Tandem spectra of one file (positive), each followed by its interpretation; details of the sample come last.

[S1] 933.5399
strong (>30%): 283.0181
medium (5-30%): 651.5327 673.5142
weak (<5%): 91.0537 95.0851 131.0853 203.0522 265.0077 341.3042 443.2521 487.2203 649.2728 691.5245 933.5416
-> [M+Na]+ of PI 40:6, C49H83O13P. Confidence 0.98. It comes off at 2979 s.
Peak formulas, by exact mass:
  933.5416 C49H83NaO13P+ (precursor)
  283.0181 C6H13NaO9P+
  265.0077 C6H11NaO8P+

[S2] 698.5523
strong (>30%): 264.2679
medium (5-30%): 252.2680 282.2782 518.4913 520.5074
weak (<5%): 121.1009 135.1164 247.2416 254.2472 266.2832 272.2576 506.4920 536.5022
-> Fragments are those of a hexosylceramide. Mass fits HexCer 18:1;O2/16:1, C40H75NO8, as [M+H]+. Double-bond positions are not determined. It comes off at 3062 s.
Peak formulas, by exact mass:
  520.5074 C34H66NO2+
  518.4913 C34H64NO2+
  506.4920 C33H64NO2+
  282.2782 C18H36NO+
  264.2679 C18H34N+
  252.2680 C17H34N+

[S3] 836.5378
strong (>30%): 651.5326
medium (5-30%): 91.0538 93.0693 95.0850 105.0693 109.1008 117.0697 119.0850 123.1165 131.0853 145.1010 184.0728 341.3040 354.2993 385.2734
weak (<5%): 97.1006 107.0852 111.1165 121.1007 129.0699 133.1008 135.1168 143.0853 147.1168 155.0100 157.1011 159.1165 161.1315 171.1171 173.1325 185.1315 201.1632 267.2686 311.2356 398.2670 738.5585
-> [M+H]+ of PS 40:6, C46H78NO10P (rule-based lipid annotation). It comes off at 3023 s.
Peak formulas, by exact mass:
  385.2734 C25H37O3+
  354.2993 C21H40NO3+
  341.3040 C21H41O3+
  267.2686 C18H35O+
  145.1010 C11H13+
  133.1008 C10H13+
  131.0853 C10H11+
  123.1165 C9H15+
  119.0850 C9H11+
  117.0697 C9H9+
  109.1008 C8H13+
  105.0693 C8H9+
  95.0850 C7H11+
  93.0693 C7H9+
  91.0538 C7H7+

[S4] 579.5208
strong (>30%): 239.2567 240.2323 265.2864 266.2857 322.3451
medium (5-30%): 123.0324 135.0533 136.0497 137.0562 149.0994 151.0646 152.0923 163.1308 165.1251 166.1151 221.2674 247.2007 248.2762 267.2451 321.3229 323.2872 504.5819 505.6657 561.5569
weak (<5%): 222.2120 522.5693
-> Unknown. It comes off at 2939 s.

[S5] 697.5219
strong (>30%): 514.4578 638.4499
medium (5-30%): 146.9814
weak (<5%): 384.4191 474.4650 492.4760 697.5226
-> [M+Na]+ of SM 32:1;O2, C37H75N2O6P. Confidence 0.97. It comes off at 2666 s.
Peak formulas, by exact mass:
  697.5226 C37H75N2NaO6P+ (precursor)
  638.4499 C34H66NNaO6P+
  514.4578 C32H61NNaO2+
  146.9814 C2H5NaO4P+

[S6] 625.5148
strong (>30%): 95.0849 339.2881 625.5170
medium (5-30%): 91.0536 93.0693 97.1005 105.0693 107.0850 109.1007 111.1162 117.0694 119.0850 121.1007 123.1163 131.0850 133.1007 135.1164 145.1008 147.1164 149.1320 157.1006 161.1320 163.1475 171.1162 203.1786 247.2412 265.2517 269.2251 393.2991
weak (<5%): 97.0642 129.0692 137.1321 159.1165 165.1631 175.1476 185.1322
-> C41H69O4+; most likely C41H70O5 as [M+H-H2O]+. No structure assigned. Confidence 0.98. It comes off at 2783 s.
Peak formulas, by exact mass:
  625.5170 C41H69O4+ (precursor)
  393.2991 C24H41O4+
  339.2881 C21H39O3+
  269.2251 C20H29+
  265.2517 C18H33O+
  247.2412 C18H31+
  203.1786 C15H23+
  185.1322 C14H17+
  175.1476 C13H19+
  171.1162 C13H15+
  163.1475 C12H19+
  161.1320 C12H17+
  159.1165 C12H15+
  157.1006 C12H13+
  149.1320 C11H17+
  147.1164 C11H15+
  145.1008 C11H13+
  135.1164 C10H15+
  133.1007 C10H13+
  131.0850 C10H11+
  129.0692 C10H9+
  123.1163 C9H15+
  121.1007 C9H13+
  119.0850 C9H11+
  117.0694 C9H9+
  111.1162 C8H15+
  109.1007 C8H13+
  107.0850 C8H11+
  105.0693 C8H9+
  97.1005 C7H13+
  97.0642 C6H9O+
  95.0849 C7H11+
  93.0693 C7H9+
  91.0536 C7H7+

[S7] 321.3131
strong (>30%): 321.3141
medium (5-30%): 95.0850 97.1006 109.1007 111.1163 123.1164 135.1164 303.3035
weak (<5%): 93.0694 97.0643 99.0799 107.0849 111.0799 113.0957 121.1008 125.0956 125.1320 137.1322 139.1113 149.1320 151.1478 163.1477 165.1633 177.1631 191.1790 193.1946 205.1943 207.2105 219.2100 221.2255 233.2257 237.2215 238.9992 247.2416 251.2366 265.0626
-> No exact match. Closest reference: Lactobacillic acid, CCCCCCC1CC1CCCCCCCCCC(=O)O ([M+H-H2O]+ 279.2682), shifted by +42.0470 (+C3H6). That gives C22H41O+. It comes off at 2267 s.
Peak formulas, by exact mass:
  321.3141 C22H41O+ (precursor)
  303.3035 C22H39+
  251.2366 C17H31O+
  247.2416 C18H31+
  237.2215 C16H29O+
  233.2257 C17H29+
  221.2255 C16H29+
  219.2100 C16H27+
  207.2105 C15H27+
  205.1943 C15H25+
  193.1946 C14H25+
  191.1790 C14H23+
  177.1631 C13H21+
  165.1633 C12H21+
  163.1477 C12H19+
  151.1478 C11H19+
  149.1320 C11H17+
  139.1113 C9H15O+
  137.1322 C10H17+
  135.1164 C10H15+
  125.1320 C9H17+
  125.0956 C8H13O+
  123.1164 C9H15+
  121.1008 C9H13+
  113.0957 C7H13O+
  111.1163 C8H15+
  111.0799 C7H11O+
  109.1007 C8H13+
  107.0849 C8H11+
  99.0799 C6H11O+
  97.1006 C7H13+
  97.0643 C6H9O+
  95.0850 C7H11+
  93.0694 C7H9+

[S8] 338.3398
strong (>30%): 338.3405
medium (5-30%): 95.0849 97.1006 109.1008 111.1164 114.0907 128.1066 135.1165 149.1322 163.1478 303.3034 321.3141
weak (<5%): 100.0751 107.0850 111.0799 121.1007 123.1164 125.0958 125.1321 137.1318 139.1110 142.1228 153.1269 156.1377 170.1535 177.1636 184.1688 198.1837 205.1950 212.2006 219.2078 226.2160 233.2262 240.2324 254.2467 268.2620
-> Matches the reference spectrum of FA 22:1 amide: C22H43NO, ion [M+H]+. Double-bond position and branching are not determined. It comes off at 2319 s.
Peak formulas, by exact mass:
  338.3405 C22H44NO+ (precursor)
  321.3141 C22H41O+
  303.3034 C22H39+
  268.2620 C17H34NO+
  254.2467 C16H32NO+
  240.2324 C15H30NO+
  226.2160 C14H28NO+
  212.2006 C13H26NO+
  198.1837 C12H24NO+
  184.1688 C11H22NO+
  177.1636 C13H21+
  170.1535 C10H20NO+
  163.1478 C12H19+
  156.1377 C9H18NO+
  153.1269 C10H17O+
  149.1322 C11H17+
  142.1228 C8H16NO+
  139.1110 C9H15O+
  137.1318 C10H17+
  135.1165 C10H15+
  128.1066 C7H14NO+
  125.1321 C9H17+
  125.0958 C8H13O+
  123.1164 C9H15+
  121.1007 C9H13+
  114.0907 C6H12NO+
  111.1164 C8H15+
  111.0799 C7H11O+
  109.1008 C8H13+
  107.0850 C8H11+
  100.0751 C5H10NO+
  97.1006 C7H13+
  95.0849 C7H11+

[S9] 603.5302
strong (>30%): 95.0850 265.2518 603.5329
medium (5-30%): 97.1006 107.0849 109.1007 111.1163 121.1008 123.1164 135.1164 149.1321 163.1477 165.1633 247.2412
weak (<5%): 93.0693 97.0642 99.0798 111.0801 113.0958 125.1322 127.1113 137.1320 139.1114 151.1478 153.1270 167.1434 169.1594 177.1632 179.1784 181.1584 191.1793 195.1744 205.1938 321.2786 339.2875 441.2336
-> C39H71O4+; most likely C39H72O5 as [M+H-H2O]+. No structure assigned. Confidence 0.96. It comes off at 2961 s.
Peak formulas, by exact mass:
  603.5329 C39H71O4+ (precursor)
  265.2518 C18H33O+
  247.2412 C18H31+
  191.1793 C14H23+
  177.1632 C13H21+
  165.1633 C12H21+
  163.1477 C12H19+
  151.1478 C11H19+
  149.1321 C11H17+
  137.1320 C10H17+
  135.1164 C10H15+
  123.1164 C9H15+
  121.1008 C9H13+
  113.0958 C7H13O+
  111.1163 C8H15+
  111.0801 C7H11O+
  109.1007 C8H13+
  107.0849 C8H11+
  99.0798 C6H11O+
  97.1006 C7H13+
  95.0850 C7H11+
  93.0693 C7H9+

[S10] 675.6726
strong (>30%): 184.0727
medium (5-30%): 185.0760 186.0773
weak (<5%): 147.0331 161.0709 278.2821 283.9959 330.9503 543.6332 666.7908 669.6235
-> Unassigned. It comes off at 2276 s.

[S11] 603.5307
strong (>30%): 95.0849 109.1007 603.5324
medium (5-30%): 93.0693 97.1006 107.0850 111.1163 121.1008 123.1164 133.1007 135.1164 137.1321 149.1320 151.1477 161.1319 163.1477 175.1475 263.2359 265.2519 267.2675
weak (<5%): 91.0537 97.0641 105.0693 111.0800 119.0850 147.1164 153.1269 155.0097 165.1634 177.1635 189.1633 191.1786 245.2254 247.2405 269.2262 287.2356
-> C39H71O4+; most likely C39H72O5 as [M+H-H2O]+. No structure assigned. Likely class: Glycerolipids. Confidence 0.92. It comes off at 3024 s.
Peak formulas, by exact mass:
  603.5324 C39H71O4+ (precursor)
  287.2356 C20H31O+
  269.2262 C20H29+
  267.2675 C18H35O+
  265.2519 C18H33O+
  263.2359 C18H31O+
  247.2405 C18H31+
  245.2254 C18H29+
  189.1633 C14H21+
  177.1635 C13H21+
  175.1475 C13H19+
  165.1634 C12H21+
  163.1477 C12H19+
  161.1319 C12H17+
  153.1269 C10H17O+
  151.1477 C11H19+
  149.1320 C11H17+
  147.1164 C11H15+
  137.1321 C10H17+
  135.1164 C10H15+
  133.1007 C10H13+
  123.1164 C9H15+
  121.1008 C9H13+
  119.0850 C9H11+
  111.1163 C8H15+
  111.0800 C7H11O+
  109.1007 C8H13+
  107.0850 C8H11+
  105.0693 C8H9+
  97.1006 C7H13+
  95.0849 C7H11+
  93.0693 C7H9+
  91.0537 C7H7+

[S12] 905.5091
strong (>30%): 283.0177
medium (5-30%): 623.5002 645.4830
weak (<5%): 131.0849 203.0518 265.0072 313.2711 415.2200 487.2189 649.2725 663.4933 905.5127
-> [M+Na]+ of PI 38:6, C47H79O13P. Confidence 0.98. It comes off at 2607 s.
Peak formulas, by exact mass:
  905.5127 C47H79NaO13P+ (precursor)
  283.0177 C6H13NaO9P+

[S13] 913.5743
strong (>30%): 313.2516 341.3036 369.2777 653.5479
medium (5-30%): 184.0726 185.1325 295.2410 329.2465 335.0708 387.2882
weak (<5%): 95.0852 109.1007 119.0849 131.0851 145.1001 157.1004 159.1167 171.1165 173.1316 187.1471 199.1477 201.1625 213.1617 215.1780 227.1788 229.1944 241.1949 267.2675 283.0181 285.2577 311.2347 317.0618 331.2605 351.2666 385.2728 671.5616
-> C49H86O13P+; most likely C49H85O13P as [M+H]+. No structure assigned. Confidence 0.99. It comes off at 3044 s.
Peak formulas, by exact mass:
  387.2882 C25H39O3+
  369.2777 C25H37O2+
  341.3036 C21H41O3+
  329.2465 C22H33O2+
  317.0618 C9H18O10P+
  313.2516 C22H33O+
  295.2410 C22H31+
  215.1780 C16H23+
  199.1477 C15H19+
  187.1471 C14H19+
  185.1325 C14H17+
  157.1004 C12H13+

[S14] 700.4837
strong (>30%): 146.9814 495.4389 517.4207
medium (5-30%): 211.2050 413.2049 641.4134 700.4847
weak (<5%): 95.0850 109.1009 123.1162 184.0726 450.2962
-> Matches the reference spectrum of PC 28:0: C36H72NO8P, ion [M+Na]+. It comes off at 2726 s.
Peak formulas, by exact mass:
  700.4847 C36H72NNaO8P+ (precursor)
  517.4207 C31H58NaO4+
  450.2962 C22H45NO6P+
  413.2049 C19H35NaO6P+
  211.2050 C14H27O+
  146.9814 C2H5NaO4P+
  123.1162 C9H15+
  109.1009 C8H13+
  95.0850 C7H11+

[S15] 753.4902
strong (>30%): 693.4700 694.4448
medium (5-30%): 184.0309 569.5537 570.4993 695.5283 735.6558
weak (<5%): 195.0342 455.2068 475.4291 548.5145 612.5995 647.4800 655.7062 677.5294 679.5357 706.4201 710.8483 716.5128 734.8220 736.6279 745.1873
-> Unassigned. It comes off at 2954 s.

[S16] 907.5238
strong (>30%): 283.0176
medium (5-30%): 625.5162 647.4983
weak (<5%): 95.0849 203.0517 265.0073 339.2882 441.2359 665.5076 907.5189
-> C47H81NaO13P+; most likely C47H81O13P as [M+Na]+. No structure assigned. Confidence 0.98. It comes off at 2731 s.
Peak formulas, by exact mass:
  907.5189 C47H81NaO13P+ (precursor)
  339.2882 C21H39O3+
  283.0176 C6H13NaO9P+
  265.0073 C6H11NaO8P+

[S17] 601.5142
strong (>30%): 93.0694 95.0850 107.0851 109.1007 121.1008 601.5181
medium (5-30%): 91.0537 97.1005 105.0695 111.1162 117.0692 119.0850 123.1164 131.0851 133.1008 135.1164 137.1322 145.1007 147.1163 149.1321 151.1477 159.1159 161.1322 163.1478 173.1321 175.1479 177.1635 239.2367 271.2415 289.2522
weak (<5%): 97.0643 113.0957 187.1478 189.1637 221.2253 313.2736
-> C39H69O4+; most likely C39H70O5 as [M+H-H2O]+. No structure assigned. Confidence 0.96. It comes off at 2817 s.
Peak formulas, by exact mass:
  601.5181 C39H69O4+ (precursor)
  313.2736 C19H37O3+
  289.2522 C20H33O+
  271.2415 C20H31+
  239.2367 C16H31O+
  221.2253 C16H29+
  189.1637 C14H21+
  187.1478 C14H19+
  177.1635 C13H21+
  175.1479 C13H19+
  173.1321 C13H17+
  163.1478 C12H19+
  161.1322 C12H17+
  159.1159 C12H15+
  151.1477 C11H19+
  149.1321 C11H17+
  147.1163 C11H15+
  145.1007 C11H13+
  137.1322 C10H17+
  135.1164 C10H15+
  133.1008 C10H13+
  131.0851 C10H11+
  123.1164 C9H15+
  121.1008 C9H13+
  119.0850 C9H11+
  117.0692 C9H9+
  113.0957 C7H13O+
  111.1162 C8H15+
  109.1007 C8H13+
  107.0851 C8H11+
  105.0695 C8H9+
  97.1005 C7H13+
  97.0643 C6H9O+
  95.0850 C7H11+
  93.0694 C7H9+
  91.0537 C7H7+

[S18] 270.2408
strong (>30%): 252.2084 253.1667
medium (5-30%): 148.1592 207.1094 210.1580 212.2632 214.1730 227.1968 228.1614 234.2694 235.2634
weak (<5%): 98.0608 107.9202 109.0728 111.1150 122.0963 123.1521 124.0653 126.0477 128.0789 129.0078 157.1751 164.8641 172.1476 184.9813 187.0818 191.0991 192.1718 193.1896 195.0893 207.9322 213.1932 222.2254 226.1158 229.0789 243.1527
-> Composition C16H32NO2+; not identified further. Confidence 0.97. It comes off at 2287 s.

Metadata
Organism or sample type: Homo sapiens
Mass spectrometer: LTQ Orbitrap Velos
Study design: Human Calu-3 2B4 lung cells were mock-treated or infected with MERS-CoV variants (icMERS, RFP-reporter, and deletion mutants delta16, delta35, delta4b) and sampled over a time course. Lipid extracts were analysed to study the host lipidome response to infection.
Treatment: MERS-CoV delta16 mutant infection
Material: Calu-3 2B4 cells
Time: 0 hours
Method: lipidomics, positive mode
Dataset: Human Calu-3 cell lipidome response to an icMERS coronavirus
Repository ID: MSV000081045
